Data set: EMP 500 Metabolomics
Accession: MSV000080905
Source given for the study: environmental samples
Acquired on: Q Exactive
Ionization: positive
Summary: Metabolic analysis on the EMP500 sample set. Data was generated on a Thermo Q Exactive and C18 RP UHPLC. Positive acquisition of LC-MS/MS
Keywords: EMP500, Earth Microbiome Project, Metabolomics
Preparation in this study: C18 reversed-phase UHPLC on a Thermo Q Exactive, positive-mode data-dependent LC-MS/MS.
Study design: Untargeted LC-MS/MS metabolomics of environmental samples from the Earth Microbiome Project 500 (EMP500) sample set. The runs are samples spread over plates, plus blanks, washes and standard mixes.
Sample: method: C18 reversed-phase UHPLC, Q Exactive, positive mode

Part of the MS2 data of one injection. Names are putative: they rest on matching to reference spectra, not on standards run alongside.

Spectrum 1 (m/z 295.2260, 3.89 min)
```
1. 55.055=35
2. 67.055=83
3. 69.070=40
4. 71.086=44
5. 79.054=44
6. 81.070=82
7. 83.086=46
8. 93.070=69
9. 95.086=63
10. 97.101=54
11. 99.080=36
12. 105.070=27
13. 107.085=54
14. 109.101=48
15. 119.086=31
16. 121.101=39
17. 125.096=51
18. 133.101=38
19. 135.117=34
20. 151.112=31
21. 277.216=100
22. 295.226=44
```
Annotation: Composition C18H31O3+; not identified further.
Fragment ions: 55.055 C4H7+ | 67.055 C5H7+ | 69.070 C5H9+ | 71.086 C5H11+ | 79.054 C6H7+ | 81.070 C6H9+ | 83.086 C6H11+ | 93.070 C7H9+ | 95.086 C7H11+ | 97.101 C7H13+ | 99.080 C6H11O+ | 105.070 C8H9+ | 107.085 C8H11+ | 109.101 C8H13+ | 119.086 C9H11+ | 121.101 C9H13+ | 125.096 C8H13O+ | 133.101 C10H13+ | 135.117 C10H15+ | 151.112 C10H15O+ | 277.216 C18H29O2+ loss of H2O | 295.226 C18H31O3+ (precursor)

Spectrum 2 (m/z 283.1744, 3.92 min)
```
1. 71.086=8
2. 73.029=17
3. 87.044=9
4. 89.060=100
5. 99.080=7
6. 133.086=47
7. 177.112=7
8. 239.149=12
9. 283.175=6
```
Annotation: Tentative: Hexaethylene glycol (C12H26O7, [M+H]+), OCCOCCOCCOCCOCCOCCO, or a close isomer.
Fragment ions: 87.044 C4H7O2+ | 89.060 C4H9O2+ | 133.086 C6H13O3+ | 177.112 C8H17O4+ | 239.149 C10H23O6+ loss of C2H4O | 283.175 C12H27O7+ (precursor)

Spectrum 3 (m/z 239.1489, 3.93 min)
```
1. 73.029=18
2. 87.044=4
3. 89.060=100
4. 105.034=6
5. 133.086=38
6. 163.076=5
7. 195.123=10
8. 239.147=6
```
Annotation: Composition C10H23O6+; not identified further. Class: Organooxygen compounds. Possibly formed in the source.
Fragment ions: 73.029 C3H5O2+ | 87.044 C4H7O2+ | 89.060 C4H9O2+ | 105.034 C7H5O+ | 133.086 C6H13O3+ | 195.123 C8H19O5+ loss of C2H4O | 239.147 C10H23O6+ (precursor)

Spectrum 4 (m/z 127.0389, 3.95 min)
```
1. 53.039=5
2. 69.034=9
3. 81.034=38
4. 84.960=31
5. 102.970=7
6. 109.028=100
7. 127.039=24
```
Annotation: Composition C6H7O3+; not identified further.
Fragment ions: 53.039 C4H5+ loss of C2H2O3 | 69.034 C4H5O+ loss of C2H2O2 | 81.034 C5H5O+ loss of CH2O2 | 109.028 C6H5O2+ loss of H2O | 127.039 C6H7O3+ (precursor)

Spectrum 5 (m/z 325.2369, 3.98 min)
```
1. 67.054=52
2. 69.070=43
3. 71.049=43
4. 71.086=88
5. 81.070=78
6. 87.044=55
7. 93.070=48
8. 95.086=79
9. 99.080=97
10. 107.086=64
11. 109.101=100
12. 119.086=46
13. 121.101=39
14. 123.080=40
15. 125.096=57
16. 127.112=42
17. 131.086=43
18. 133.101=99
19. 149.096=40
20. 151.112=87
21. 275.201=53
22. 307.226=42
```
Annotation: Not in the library, but it fragments like FA 18:3;O offset by +30.0106 = +CH2O. Ion C19H33O4+, neutral C19H32O4. The scaffold is a hypothesis.
Fragment ions: 67.054 C5H7+ | 69.070 C5H9+ | 71.049 C4H7O+ | 71.086 C5H11+ | 81.070 C6H9+ | 87.044 C4H7O2+ | 93.070 C7H9+ | 95.086 C7H11+ | 99.080 C6H11O+ | 107.086 C8H11+ | 109.101 C8H13+ | 119.086 C9H11+ | 121.101 C9H13+ | 123.080 C8H11O+ | 125.096 C8H13O+ | 127.112 C8H15O+ | 131.086 C10H11+ | 133.101 C10H13+ | 149.096 C10H13O+ | 151.112 C10H15O+ | 307.226 C19H31O3+ loss of H2O
